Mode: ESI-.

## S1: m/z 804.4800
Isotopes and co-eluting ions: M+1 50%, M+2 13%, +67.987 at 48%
736.4936:7 279.2329:78[C18H31O2-] 277.2174:100[C18H29O2-]
Assignment: [M-H+HCOONa]- of PE 36:5, C41H72NO8P. Another ion of the same compound would help confirm this. tR 9.8 min. Energy setting: 30.

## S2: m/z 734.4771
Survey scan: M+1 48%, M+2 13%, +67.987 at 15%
277.2173:100[C18H29O2-]
Assignment: Lipid: PE 18:3_18:3 (C41H70NO8P, [M-H]-). tR 9.2 min. Energy setting: 30.

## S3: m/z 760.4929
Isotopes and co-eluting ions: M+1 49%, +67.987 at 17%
476.2769:4[C23H43NO7P-] 409.2629:4 301.2174:56[C20H29O2-] 279.2330:100[C18H31O2-] 277.2179:3 257.2276:19[C19H29-] 213.1861:6[C13H25O2-] 203.1810:5[C15H23-] 140.0117:5[C2H7NO4P-] 78.9586:3
Assignment: phosphatidylethanolamine; PE 18:2_20:5; C43H72NO8P; [M-H]-. Chain lengths come from the fragments; sn-positions and double-bond positions are open. tR 9.7 min. Energy setting: 30.

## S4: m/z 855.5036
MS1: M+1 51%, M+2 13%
855.5027:76[C45H76O13P- (precursor)] 698.0215:14 591.4930:13 462.9988:13 415.2252:22 297.0383:25 279.2326:100[C18H31O2-] 277.2176:65[C18H29O2-] 267.2088:13[C13H32O3P-] 241.0115:66[C6H10O8P-] 223.0011:15[C6H8O7P-] 195.9989:14 152.9955:16[C3H6O5P-] 125.0545:13
Assignment: PI 18:2_18:3, C45H77O13P, [M-H]-; phosphatidylinositol by its class-specific fragments. tR 8.8 min. Energy setting: 30.

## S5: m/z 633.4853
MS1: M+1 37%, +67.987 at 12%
633.4847:100[C37H65N2O6- (precursor)] 615.4750:8[C37H63N2O5-] 423.2869:4[C23H39N2O5-] 405.2749:15[C23H37N2O4-] 379.2958:5[C22H39N2O3-] 361.2864:8[C22H37N2O2-] 327.1151:4 317.2595:5[C20H33N2O-] 227.2017:32[C14H27O2-] 176.2050:4 145.0617:35[C5H9N2O3-] 128.0348:4[C5H6NO3-] 127.0512:43[C5H7N2O2-] 86.8639:4
Assignment: Composition C37H65N2O6-; not identified further. tR 8.7 min. Energy setting: 30.

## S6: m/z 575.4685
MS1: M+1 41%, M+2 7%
313.2386:15[C18H33O4-] 295.2278:70[C18H31O3-] 279.2330:100[C18H31O2-] 277.2175:14[C18H29O2-] 195.1390:3 171.1026:7[C9H15O3-]
Assignment: Composition C36H63O5-; not identified further. tR 9.5 min. Energy setting: 30.

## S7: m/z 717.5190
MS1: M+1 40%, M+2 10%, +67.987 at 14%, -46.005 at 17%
657.4981:100[C36H70N2O6P-] 168.0430:27[C4H11NO4P-] 78.9589:5[O3P-]
Assignment: Composition C38H74N2O8P-; not identified further. tR 9.5 min. Energy setting: 30.

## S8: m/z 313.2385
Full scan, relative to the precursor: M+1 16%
313.2384:100[C18H33O4- (precursor)] 295.2274:29[C18H31O3-] 288.0948:7 279.9884:7 255.2326:25[C16H31O2-] 248.0935:7 201.1132:49[C10H17O4-] 183.1393:33[C11H19O2-] 176.9016:6 171.1027:13[C9H15O3-] 129.0918:23[C7H13O2-] 116.0628:7[C9H8-•] 91.9406:6 75.0084:11[C2H3O3-]
Assignment: Composition C18H33O4-; not identified further. tR 8.7 min. Energy setting: 30.

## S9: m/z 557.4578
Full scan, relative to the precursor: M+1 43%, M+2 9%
557.4576:100[C36H61O4- (precursor)] 539.4473:11[C36H59O3-] 516.6553:1 495.4571:7[C35H59O-] 279.2327:2[C18H31O2-] 278.2253:6[C18H30O2-•] 273.7727:1 250.0006:1 198.7879:1 177.1758:1 160.0816:1
Assignment: Composition C36H61O4-; not identified further. tR 9.8 min. Energy setting: 30.

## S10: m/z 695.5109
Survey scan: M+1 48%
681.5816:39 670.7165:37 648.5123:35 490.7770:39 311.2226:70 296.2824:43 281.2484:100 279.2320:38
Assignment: No confident match or formula. tR 9.4 min. Energy setting: 30.

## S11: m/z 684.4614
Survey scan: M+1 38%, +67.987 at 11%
279.2327:4[C18H31O2-] 277.2173:100[C18H29O2-] 227.2016:40[C14H27O2-] 225.1858:9[C14H25O2-] 140.0114:3
Assignment: phosphatidylethanolamine; PE 14:0_18:3; C37H68NO8P; [M-H]-. tR 9.5 min. Energy setting: 30.

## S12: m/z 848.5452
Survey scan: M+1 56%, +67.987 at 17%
788.5233:5[C45H75NO8P-] 504.3095:4[C25H47NO7P-] 301.2173:49[C20H29O2-] 279.2329:100[C18H31O2-] 277.2168:3 257.2274:19[C19H29-] 203.1799:4 112.9854:3
Assignment: Level 3: PC 18:2_20:5 | C46H78NO8P | [M+HCOO]-. tR 9.7 min. Energy setting: 30.

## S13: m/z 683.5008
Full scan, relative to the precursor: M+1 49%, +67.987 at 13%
683.4984:40[C41H67N2O6- (precursor)] 665.3618:5 532.0973:5 493.5629:5 431.3531:13[C28H47O3-] 406.3698:6[C26H48NO2-] 403.2602:100[C23H35N2O4-] 385.2500:10[C23H33N2O3-] 279.2329:97[C18H31O2-] 196.9413:5 155.8133:6 145.0616:45[C5H9N2O3-] 128.0346:6[C5H6NO3-] 127.0512:45[C5H7N2O2-]
Assignment: Composition C41H67N2O6-; not identified further. Likely class: Carboxylic acids and derivatives. tR 8.9 min. Energy setting: 30.

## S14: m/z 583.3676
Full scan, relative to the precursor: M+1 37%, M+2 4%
583.3676:100[C32H55O7S- (precursor)] 367.3582:34[C24H47O2-] 79.9573:2
Assignment: Likely formula C32H56O7S ([M-H]-, ion C32H55O7S-). tR 9.7 min. Energy setting: 30.
Chance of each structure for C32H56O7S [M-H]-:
  CCCCCCCCCCCCCCCCCCCCCCCC(=O)OCCc1ccc(O)c(OS(=O)(=O)O)c1 (in silico) (11%)
  CCCCCCCCCCCCCCCCCCCCCCCC(=O)OCCc1ccc(OS(=O)(=O)O)c(O)c1 (in silico) (3%)
  other (86%)

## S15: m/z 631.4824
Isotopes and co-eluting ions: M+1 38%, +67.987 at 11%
631.4823:100[C34H68N2O6P- (precursor)] 140.0117:47[C2H7NO4P-] 78.9589:8[O3P-]
Assignment: [M-H]- of PE-Cer 32:1;O2, C34H69N2O6P. tR 9.8 min. Energy setting: 30.

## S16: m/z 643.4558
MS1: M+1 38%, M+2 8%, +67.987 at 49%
597.4509:20[C36H62NaO5-] 575.4692:7 335.2209:4 317.2097:5[C18H30NaO3-] 313.2379:10 295.2278:83[C18H31O3-] 279.2329:100[C18H31O2-] 277.2173:13[C18H29O2-] 171.1022:6[C9H15O3-]
Assignment: Composition C37H64NaO7-; not identified further. Another ion of the same compound would help confirm this. tR 9.5 min. Energy setting: 30.

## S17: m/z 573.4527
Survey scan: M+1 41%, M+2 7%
573.4523:15[C36H61O5- (precursor)] 311.2234:13[C18H31O4-] 295.2276:14[C18H31O3-] 293.2122:46[C18H29O3-] 279.2330:100[C18H31O2-] 277.2171:13[C18H29O2-] 275.2018:18[C18H27O2-] 171.1028:5[C9H15O3-]
Assignment: Composition C36H61O5-; not identified further. tR 9.0 min. Energy setting: 30.

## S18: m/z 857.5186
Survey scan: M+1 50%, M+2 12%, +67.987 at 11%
857.5189:74[C45H78O13P- (precursor)] 595.2914:7[C27H48O12P-] 579.2953:5[C27H48O11P-] 577.2785:19[C27H46O11P-] 417.2407:10 415.2259:19 297.0379:9[C9H14O9P-] 281.2490:27[C18H33O2-] 279.2329:100[C18H31O2-] 277.2177:28[C18H29O2-] 241.0119:67[C6H10O8P-] 223.0014:17[C6H8O7P-] 152.9956:17[C3H6O5P-] 78.9587:6[O3P-]
Assignment: Lipid: PI 18:2_18:2 (C45H79O13P, [M-H]-). Chain lengths come from the fragments; sn-positions and double-bond positions are open. tR 9.4 min. Energy setting: 30.

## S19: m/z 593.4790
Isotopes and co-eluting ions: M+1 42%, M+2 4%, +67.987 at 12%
593.4791:15[C36H65O6- (precursor)] 431.3531:44[C28H47O3-] 329.2333:8[C18H33O5-] 311.2228:100[C18H31O4-] 293.2122:12[C18H29O3-] 281.2487:98[C18H33O2-] 211.1340:27[C12H19O3-] 181.1234:3 165.0558:3
Assignment: Composition C36H65O6-; not identified further. tR 9.1 min. Energy setting: 30.

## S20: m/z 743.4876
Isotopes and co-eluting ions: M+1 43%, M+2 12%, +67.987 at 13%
743.4894:10[C40H72O10P- (precursor)] 683.5150:4 483.2718:4 279.2331:7[C18H31O2-] 277.2173:100[C18H29O2-] 255.2331:37[C16H31O2-] 253.2179:3 152.9957:6[C3H6O5P-]
Assignment: [M-H]- of PG 16:0_18:3, C40H73O10P (rule-based lipid annotation). tR 9.6 min. Energy setting: 30.

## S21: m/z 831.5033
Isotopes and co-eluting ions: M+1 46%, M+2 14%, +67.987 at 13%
831.5040:100[C43H76O13P- (precursor)] 575.2624:8[C27H44O11P-] 571.2886:7[C25H48O12P-] 553.2784:20[C25H46O11P-] 413.2093:10 391.2262:36 297.0380:12[C9H14O9P-] 277.2173:83[C18H29O2-] 259.0223:9[C6H12O9P-] 255.2330:92[C16H31O2-] 241.0118:74[C6H10O8P-] 223.0013:16[C6H8O7P-] 152.9957:22[C3H6O5P-] 78.9587:9[O3P-]
Assignment: phosphatidylinositol; PI 16:0_18:3; C43H77O13P; [M-H]-. Chain lengths come from the fragments; sn-positions and double-bond positions are open. tR 9.3 min. Energy setting: 30.

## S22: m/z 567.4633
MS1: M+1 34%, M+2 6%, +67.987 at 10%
567.4632:16[C34H63O6- (precursor)] 329.2337:8[C18H33O5-] 311.2228:100[C18H31O4-] 293.2123:13[C18H29O3-] 255.2331:89[C16H31O2-] 211.1340:25[C12H19O3-] 171.1024:5[C9H15O3-]
Assignment: Composition C34H63O6-; not identified further. tR 9.1 min. Energy setting: 30.

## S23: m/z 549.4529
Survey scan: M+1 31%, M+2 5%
503.2151:4 313.2387:7[C18H33O4-] 311.2228:14[C18H31O4-] 295.2278:26[C18H31O3-] 293.2123:58[C18H29O3-] 281.2482:16[C18H33O2-] 279.2329:22[C18H31O2-] 277.2173:4[C18H29O2-] 275.2018:23[C18H27O2-] 269.2124:24[C16H29O3-] 267.1967:8[C16H27O3-] 255.2329:100[C16H31O2-] 253.2174:32[C16H29O2-] 171.1024:11[C9H15O3-]
Assignment: Likely formula C34H62O5 ([M-H]-, ion C34H61O5-). tR 9.6 min. Energy setting: 30.

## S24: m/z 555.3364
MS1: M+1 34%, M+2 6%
555.3362:100[C30H51O7S- (precursor)] 475.3790:1 339.3268:40[C22H43O2-] 79.9572:2
Assignment: Likely formula C30H52O7S ([M-H]-, ion C30H51O7S-). tR 8.8 min. Energy setting: 30.

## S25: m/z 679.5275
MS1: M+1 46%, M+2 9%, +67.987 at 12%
679.5267:100[C39H71N2O7- (precursor)] 661.5141:6[C39H69N2O6-] 441.2971:4[C23H41N2O6-] 423.2863:50[C23H39N2O5-] 405.2765:10[C23H37N2O4-] 361.2863:2 255.2328:32[C16H31O2-] 145.0617:25[C5H9N2O3-] 128.0347:4[C5H6NO3-] 127.0512:30[C5H7N2O2-] 109.0404:2[C5H5N2O-]
Assignment: Composition C39H71N2O7-; not identified further. tR 8.6 min. Energy setting: 30.

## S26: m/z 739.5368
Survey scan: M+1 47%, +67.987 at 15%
739.5369:17[C42H75O10- (precursor)] 475.2910:60[C24H43O9-] 457.3182:3 457.2806:100[C24H41O8-] 319.2281:3 313.2383:16[C18H33O4-] 295.2639:4 295.2279:44[C18H31O3-] 281.2487:17[C18H33O2-] 277.2165:8[C18H29O2-] 171.1022:4[C9H15O3-] 119.0343:3 113.0242:9[C5H5O3-] 101.0239:6[C4H5O3-]
Assignment: Likely formula C42H76O10 ([M-H]-, ion C42H75O10-). tR 8.5 min. Energy setting: 30.

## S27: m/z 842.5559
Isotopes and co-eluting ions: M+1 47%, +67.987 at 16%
782.5347:15[C43H77NO9P-] 706.5457:25 504.3118:8[C25H47NO7P-] 437.7428:4 359.6557:4 307.2283:9[C19H31O3-] 295.2275:89[C18H31O3-] 293.2122:61[C18H29O3-] 281.2487:100[C18H33O2-] 279.2330:92[C18H31O2-] 277.2169:24[C18H29O2-] 195.1395:6[C12H19O2-] 171.1025:9[C9H15O3-] 168.0427:7[C4H11NO4P-]
Assignment: [M+HCOO]- of PC 36:4;O, C44H80NO9P. tR 8.8 min. Energy setting: 30.

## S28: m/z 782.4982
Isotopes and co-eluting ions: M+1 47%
695.4678:6[C39H68O8P-] 433.2362:11[C21H38O7P-] 415.2254:29 279.2330:100[C18H31O2-] 152.9957:27[C3H6O5P-] 78.9587:5[O3P-]
Assignment: Level 3: PS 18:2_18:2 | C42H74NO10P | [M-H]-. tR 9.5 min. Energy setting: 30.

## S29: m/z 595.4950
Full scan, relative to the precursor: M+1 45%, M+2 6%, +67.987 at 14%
595.4949:4[C36H67O6- (precursor)] 329.2329:9[C18H33O5-] 313.2390:16[C18H33O4-] 311.2228:100[C18H31O4-] 293.2124:22[C18H29O3-] 283.2644:48[C18H35O2-] 281.2487:8[C18H33O2-] 255.2326:4 211.1335:5[C12H19O3-] 171.1023:6[C9H15O3-]
Assignment: Composition C36H67O6-; not identified further. Likely class: Fatty Acyls. tR 9.7 min. Energy setting: 30.

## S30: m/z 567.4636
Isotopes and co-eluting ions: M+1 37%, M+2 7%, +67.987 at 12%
329.2335:9[C18H33O5-] 311.2227:100[C18H31O4-] 293.2123:21[C18H29O3-] 255.2330:50[C16H31O2-] 211.1337:5[C12H19O3-] 171.1024:5[C9H15O3-]
Assignment: Composition C34H63O6-; not identified further. tR 8.6 min. Energy setting: 30.

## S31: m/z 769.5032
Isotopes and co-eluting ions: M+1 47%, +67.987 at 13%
769.5042:6[C42H74O10P- (precursor)] 279.2330:100[C18H31O2-] 152.9957:4
Assignment: phosphatidylglycerol (or its isomer BMP); PG 18:2_18:2; C42H75O10P; [M-H]-. tR 9.6 min. Energy setting: 30.

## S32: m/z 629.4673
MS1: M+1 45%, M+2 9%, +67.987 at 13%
629.4669:100[C34H66N2O6P- (precursor)] 493.3350:10 464.0510:2 431.3537:10[C28H47O3-] 424.3579:2 408.3683:3 408.2231:2 311.2227:9 281.2480:3[C18H33O2-] 246.1037:2 140.0117:63[C2H7NO4P-] 78.9589:12[O3P-]
Assignment: Likely formula C34H67N2O6P ([M-H]-, ion C34H66N2O6P-). tR 9.4 min. Energy setting: 30.

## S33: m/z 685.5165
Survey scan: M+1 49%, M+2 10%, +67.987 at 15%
685.5167:100[C41H69N2O6- (precursor)] 667.5059:7[C41H67N2O5-] 423.2869:3[C23H39N2O5-] 405.2760:16[C23H37N2O4-] 379.2968:7[C22H39N2O3-] 361.2863:10[C22H37N2O2-] 343.2756:3[C22H35N2O-] 335.2706:3[C20H35N2O2-] 317.2601:5[C20H33N2O-] 279.2331:38[C18H31O2-] 145.0618:35[C5H9N2O3-] 128.0353:5[C5H6NO3-] 127.0513:43[C5H7N2O2-] 109.0407:3[C5H5N2O-]
Assignment: Composition C41H69N2O6-; not identified further. tR 8.9 min. Energy setting: 30.

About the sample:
Organism or sample type: Helicoverpa armigera
Mass spectrometer: Thermo Fusion Tribrid Orbitrap
Method: negative mode
Material: whole larvae
Medium: artificial diet
Time: late response (48 h)
Treatment: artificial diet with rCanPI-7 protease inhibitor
Run details: sample source: Late
Data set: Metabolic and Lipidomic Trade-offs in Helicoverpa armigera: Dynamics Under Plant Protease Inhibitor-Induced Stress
